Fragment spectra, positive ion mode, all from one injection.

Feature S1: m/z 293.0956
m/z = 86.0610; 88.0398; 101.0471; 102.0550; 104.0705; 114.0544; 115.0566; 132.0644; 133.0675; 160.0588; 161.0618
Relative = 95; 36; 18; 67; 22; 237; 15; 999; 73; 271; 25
annotation = -; C3H6NO2+; -; C4H8NO2+; C4H10NO2+; C5H8NO2+; -; C5H10NO3+; -; -; -
What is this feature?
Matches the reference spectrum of EDTA. Formula C10H16N2O8, ion [M+H]+, structure O=C(O)CN(CCN(CC(=O)O)CC(=O)O)CC(=O)O. Elutes at 20 s.

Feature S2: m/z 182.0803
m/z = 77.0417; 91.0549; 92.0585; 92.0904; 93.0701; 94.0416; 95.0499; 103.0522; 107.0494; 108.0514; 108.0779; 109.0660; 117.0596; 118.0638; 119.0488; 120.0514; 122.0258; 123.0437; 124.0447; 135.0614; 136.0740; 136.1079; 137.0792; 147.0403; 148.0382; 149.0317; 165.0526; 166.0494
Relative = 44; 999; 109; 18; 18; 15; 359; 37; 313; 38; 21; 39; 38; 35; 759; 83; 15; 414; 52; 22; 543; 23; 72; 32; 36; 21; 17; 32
annotation = -; C7H7+ benzyl/tropylium; -; -; -; -; -; -; C7H7O+ hydroxybenzyl; -; -; -; -; -; C8H7O+ (CH5NO2 lost); -; -; C7H7O2+ (C2H5NO lost); -; -; -; -; -; -; -; -; -; -
Identity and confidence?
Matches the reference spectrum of Tyrosine. Formula C9H11NO3, ion [M+H]+, structure c1(CC(N)C(=O)O)ccc(O)cc1. Isomers are not excluded. Elutes at 22 s.

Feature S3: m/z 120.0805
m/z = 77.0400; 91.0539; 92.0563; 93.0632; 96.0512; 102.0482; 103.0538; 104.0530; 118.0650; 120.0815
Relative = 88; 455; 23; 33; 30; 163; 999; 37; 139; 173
annotation = -; C7H7+ (CH3N lost); -; -; -; -; C8H7+ (NH3 lost); -; -; C8H10N+ (precursor)
Best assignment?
The ion is C8H10N+. Elutes at 27 s.

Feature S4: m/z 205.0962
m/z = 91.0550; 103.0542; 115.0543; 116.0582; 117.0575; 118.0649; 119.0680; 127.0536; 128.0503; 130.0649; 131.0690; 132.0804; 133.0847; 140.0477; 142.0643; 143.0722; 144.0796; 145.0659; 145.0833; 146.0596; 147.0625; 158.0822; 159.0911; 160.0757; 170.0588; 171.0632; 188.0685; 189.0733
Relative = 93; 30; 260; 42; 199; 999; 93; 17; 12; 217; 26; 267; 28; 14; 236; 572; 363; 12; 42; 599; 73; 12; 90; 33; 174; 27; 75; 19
annotation = -; -; C9H7+ (C2H6N2O2 lost); -; C8H7N+•; C8H8N+ from *c1c[nH]c2ccccc12; -; C10H7+ (CH6N2O2 lost); -; C9H8N+ indolylmethyl (quinolinium); -; C9H10N+ from *Cc1c[nH]c2ccccc12; -; -; C10H8N+ (CH5NO2 lost); C10H9N+•; C10H10N+ (CH3NO2 lost); -; -; C9H8NO+ (C2H5NO lost); -; -; C10H11N2+ tryptophan immonium; -; C11H8NO+ (H2O + NH3 lost); -; -; -
What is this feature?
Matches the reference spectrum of Tryptophan. Formula C11H12N2O2, ion [M+H]+, structure OC(=O)C(N)Cc1c[nH]c2ccccc12. Elutes at 47 s.

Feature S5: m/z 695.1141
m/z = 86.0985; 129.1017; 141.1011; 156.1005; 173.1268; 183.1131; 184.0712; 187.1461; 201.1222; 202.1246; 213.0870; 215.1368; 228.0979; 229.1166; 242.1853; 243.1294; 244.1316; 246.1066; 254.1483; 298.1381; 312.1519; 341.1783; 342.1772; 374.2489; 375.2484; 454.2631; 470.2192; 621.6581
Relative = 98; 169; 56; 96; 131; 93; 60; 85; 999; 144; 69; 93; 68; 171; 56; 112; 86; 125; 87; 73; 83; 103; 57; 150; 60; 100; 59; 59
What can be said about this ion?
No confident match or formula. Elutes at 253 s.

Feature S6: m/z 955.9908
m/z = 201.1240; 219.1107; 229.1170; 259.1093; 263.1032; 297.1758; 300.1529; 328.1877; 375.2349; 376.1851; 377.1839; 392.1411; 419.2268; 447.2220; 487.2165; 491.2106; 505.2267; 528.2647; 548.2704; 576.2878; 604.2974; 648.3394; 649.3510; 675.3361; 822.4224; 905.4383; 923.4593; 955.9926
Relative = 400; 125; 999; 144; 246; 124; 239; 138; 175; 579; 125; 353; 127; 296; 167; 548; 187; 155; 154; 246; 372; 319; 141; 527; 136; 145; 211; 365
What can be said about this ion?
No confident match or formula. Elutes at 266 s.

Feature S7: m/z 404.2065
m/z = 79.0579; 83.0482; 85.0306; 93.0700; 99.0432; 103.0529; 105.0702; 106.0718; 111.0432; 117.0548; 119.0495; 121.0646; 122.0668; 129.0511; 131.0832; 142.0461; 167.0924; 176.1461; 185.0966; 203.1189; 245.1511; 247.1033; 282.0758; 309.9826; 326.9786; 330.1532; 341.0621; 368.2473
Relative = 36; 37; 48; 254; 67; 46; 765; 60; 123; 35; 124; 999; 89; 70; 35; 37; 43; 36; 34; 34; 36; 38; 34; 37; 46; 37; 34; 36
annotation = -; -; -; C7H9+; C5H7O2+; -; C8H9+; -; C6H7O2+; -; C8H7O+; C8H9O+; -; -; -; -; -; -; -; -; -; -; -; -; -; -; -; -
Annotation?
Likely formula C22H26O6 ([M+NH4]+, ion C22H30NO6+). Elutes at 317 s.
Possible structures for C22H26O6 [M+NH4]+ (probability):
  0.46 Cc1ccc(C2OC3COC(c4ccc(C)cc4)OC3C(C(O)CO)O2)cc1
  0.08 Cc1ccc(C2OCC(C(O)C(O)C3COC(c4ccc(C)cc4)O3)O2)cc1
  0.05 Cc1ccccc1C1OC2COC(c3ccccc3C)OC2C(C(O)CO)O1
  0.05 Cc1ccc(C2OCC(C3OC(c4ccc(C)cc4)OC3C(O)CO)O2)cc1
  0.36 none of these

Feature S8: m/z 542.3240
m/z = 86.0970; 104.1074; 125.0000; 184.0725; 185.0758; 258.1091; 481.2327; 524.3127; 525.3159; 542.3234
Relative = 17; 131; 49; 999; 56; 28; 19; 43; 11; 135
annotation = -; C5H14NO+; C2H6O4P+; -; -; -; -; C28H47NO6P+ (H2O lost); -; C28H49NO7P+ (precursor)
Identity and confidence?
lysophosphatidylcholine; LPC 20:5; C28H48NO7P; [M+H]+. Elutes at 361 s.

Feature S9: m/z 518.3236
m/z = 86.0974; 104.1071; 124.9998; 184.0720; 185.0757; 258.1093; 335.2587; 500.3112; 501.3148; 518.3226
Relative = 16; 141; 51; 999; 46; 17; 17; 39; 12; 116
annotation = -; C5H14NO+; C2H6O4P+; -; -; -; -; -; -; C26H49NO7P+ (precursor)
Which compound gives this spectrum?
lysophosphatidylcholine; LPC 18:3; C26H48NO7P; [M+H]+. Double-bond position and branching are not determined. Elutes at 362 s.

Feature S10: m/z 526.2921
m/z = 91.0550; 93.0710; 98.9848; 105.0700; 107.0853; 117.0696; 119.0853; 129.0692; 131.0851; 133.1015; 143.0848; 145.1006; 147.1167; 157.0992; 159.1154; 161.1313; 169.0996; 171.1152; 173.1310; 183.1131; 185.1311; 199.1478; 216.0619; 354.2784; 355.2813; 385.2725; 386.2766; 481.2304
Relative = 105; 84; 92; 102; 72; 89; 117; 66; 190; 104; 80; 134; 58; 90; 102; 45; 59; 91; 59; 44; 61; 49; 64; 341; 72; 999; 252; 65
annotation = -; -; H4O4P+; C8H9+; C8H11+; C9H9+; C9H11+; C10H9+; C10H11+; C10H13+; C11H11+; C11H13+; C11H15+; -; C12H15+; C12H17+; -; -; -; C7H20O3P+; C14H17+; C15H19+; C5H15NO6P+; C24H36NO+; -; C25H37O3+; -; -
Annotation?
Fragments are those of a lysophosphatidylethanolamine. Mass fits LPE 22:6, C27H44NO7P, as [M+H]+. Elutes at 375 s.

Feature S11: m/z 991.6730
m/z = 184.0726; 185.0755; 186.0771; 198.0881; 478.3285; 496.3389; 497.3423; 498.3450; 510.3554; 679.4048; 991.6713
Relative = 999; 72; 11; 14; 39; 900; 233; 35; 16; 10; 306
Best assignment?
The ion is C48H101N2O14P2+. Elutes at 385 s.

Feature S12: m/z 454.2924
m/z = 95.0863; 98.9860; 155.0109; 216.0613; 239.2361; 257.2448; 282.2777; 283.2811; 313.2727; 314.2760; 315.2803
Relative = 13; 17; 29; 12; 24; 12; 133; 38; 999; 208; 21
annotation = -; -; -; -; -; -; C18H36NO+; -; C19H37O3+; -; -
Which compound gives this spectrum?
Level 3: LPE 16:0 | C21H44NO7P | [M+H]+. Elutes at 386 s.

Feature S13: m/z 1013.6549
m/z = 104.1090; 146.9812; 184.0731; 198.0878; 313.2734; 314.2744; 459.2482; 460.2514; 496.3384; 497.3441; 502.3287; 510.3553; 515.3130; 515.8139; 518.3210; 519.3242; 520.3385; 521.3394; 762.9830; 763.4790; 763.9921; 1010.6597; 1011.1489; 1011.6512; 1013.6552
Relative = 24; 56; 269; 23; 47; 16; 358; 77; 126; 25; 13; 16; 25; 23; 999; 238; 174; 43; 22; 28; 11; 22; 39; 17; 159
annotation = -; C2H5NaO4P+; -; -; -; -; -; -; -; -; -; -; -; -; -; -; -; -; -; -; -; -; -; -; -
What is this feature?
The ion is C48H100N2NaO14P2+. Elutes at 386 s.

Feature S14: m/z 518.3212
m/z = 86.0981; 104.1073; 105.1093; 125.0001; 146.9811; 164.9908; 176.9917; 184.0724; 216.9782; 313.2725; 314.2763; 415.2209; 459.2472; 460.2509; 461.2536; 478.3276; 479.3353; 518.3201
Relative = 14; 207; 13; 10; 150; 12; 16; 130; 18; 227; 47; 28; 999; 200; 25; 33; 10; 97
annotation = -; C5H14NO+; -; -; C2H5NaO4P+; -; C3H7NaO5P+; -; -; C19H37O3+; -; C19H37NaO6P+; C21H41NaO7P+ (C3H9N lost); -; -; -; -; C24H50NNaO7P+ (precursor)
Identity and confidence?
Tentative: LPC 16:0 (C24H50NO7P, [M+Na]+). Elutes at 393 s.

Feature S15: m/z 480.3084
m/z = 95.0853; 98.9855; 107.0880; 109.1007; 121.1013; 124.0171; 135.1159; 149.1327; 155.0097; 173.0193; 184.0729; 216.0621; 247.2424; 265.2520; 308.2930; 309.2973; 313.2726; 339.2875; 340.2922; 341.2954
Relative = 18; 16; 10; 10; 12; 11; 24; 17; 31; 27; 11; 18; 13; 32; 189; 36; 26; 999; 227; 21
annotation = -; -; -; -; -; -; -; -; -; -; -; -; -; -; C20H38NO+; -; -; C21H39O3+; -; -
Best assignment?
[M+H]+ of LPE 18:1, C23H46NO7P (rule-based lipid annotation). Elutes at 395 s.

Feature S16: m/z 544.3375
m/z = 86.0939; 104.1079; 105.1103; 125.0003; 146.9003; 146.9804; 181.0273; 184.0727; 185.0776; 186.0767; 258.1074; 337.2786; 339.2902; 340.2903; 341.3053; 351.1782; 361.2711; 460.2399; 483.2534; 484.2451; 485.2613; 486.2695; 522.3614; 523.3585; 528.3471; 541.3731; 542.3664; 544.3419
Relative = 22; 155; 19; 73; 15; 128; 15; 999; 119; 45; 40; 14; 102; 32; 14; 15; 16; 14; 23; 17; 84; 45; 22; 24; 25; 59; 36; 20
annotation = -; -; -; -; -; -; -; -; -; -; -; -; C21H39O3+; -; -; -; -; -; -; -; C23H43NaO7P+ (C3H9N lost); -; -; -; -; -; -; C26H52NNaO7P+ (precursor)
Best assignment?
The ion is C26H52NNaO7P+. Elutes at 397 s.

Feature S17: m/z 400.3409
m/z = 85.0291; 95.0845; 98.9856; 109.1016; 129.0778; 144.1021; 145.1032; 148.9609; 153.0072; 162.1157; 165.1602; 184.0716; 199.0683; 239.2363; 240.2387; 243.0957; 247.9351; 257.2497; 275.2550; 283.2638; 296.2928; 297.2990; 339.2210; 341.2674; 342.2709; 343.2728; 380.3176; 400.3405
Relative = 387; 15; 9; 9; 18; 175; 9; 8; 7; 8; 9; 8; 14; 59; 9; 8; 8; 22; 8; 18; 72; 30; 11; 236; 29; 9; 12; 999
annotation = C4H5O2+; -; -; -; -; C7H14NO2+; -; -; -; -; -; -; -; C16H31O+; -; -; -; -; -; C18H35O2+; C19H38NO+; -; -; C20H37O4+ (C3H9N lost); -; -; -; C23H46NO4+ (precursor)
Which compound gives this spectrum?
Lipid: CAR 16:0 (C23H45NO4, [M+H]+). Elutes at 398 s.

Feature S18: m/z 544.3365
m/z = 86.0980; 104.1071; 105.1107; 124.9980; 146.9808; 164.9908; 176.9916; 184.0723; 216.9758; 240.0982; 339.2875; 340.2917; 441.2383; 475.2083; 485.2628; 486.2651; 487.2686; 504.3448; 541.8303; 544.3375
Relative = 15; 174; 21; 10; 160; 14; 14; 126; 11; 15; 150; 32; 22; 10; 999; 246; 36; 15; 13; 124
annotation = -; C5H14NO+; -; -; C2H5NaO4P+; -; -; -; -; -; -; -; -; -; C23H43NaO7P+ (C3H9N lost); -; -; -; -; C26H52NNaO7P+ (precursor)
Best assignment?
Likely formula C26H52NO7P ([M+Na]+, ion C26H52NNaO7P+). Class: Glycerophospholipids. Elutes at 400 s.

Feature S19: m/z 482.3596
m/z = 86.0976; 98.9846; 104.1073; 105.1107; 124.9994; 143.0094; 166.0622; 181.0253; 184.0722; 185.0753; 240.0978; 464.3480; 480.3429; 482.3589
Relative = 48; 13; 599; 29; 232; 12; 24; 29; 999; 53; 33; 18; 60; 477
annotation = -; H4O4P+; C5H14NO+; -; C2H6O4P+; -; C5H13NO3P+; -; -; -; -; -; -; C24H53NO6P+ (precursor)
Best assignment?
Lipid LPC O-16:0 (C24H52NO6P, [M+H]+), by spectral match. Elutes at 403 s.

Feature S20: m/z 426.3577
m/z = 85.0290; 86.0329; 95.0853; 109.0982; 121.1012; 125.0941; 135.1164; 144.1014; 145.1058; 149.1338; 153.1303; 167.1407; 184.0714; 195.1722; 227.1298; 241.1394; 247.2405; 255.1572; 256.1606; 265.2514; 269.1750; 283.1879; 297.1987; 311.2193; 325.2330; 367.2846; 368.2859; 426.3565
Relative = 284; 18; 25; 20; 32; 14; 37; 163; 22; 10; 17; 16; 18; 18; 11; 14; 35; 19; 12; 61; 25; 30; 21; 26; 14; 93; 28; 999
annotation = C4H5O2+; -; C7H11+; -; C9H13+; -; C10H15+; C7H14NO2+; -; -; -; -; -; -; -; -; C18H31+; C14H23O4+; -; C18H33O+; C15H25O4+; -; -; C18H31O4+; -; C22H39O4+ (C3H9N lost); -; C25H48NO4+ (precursor)
Annotation?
[M+H]+ of CAR 18:1, C25H47NO4 (rule-based lipid annotation). Elutes at 407 s.

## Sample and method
Sample origin: Mus musculus
Acquired on: impact
Method: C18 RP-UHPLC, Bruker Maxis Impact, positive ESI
Health: colorectal cancer
Material: caecum tissue
Extract: methanol-water (1:1)
Title: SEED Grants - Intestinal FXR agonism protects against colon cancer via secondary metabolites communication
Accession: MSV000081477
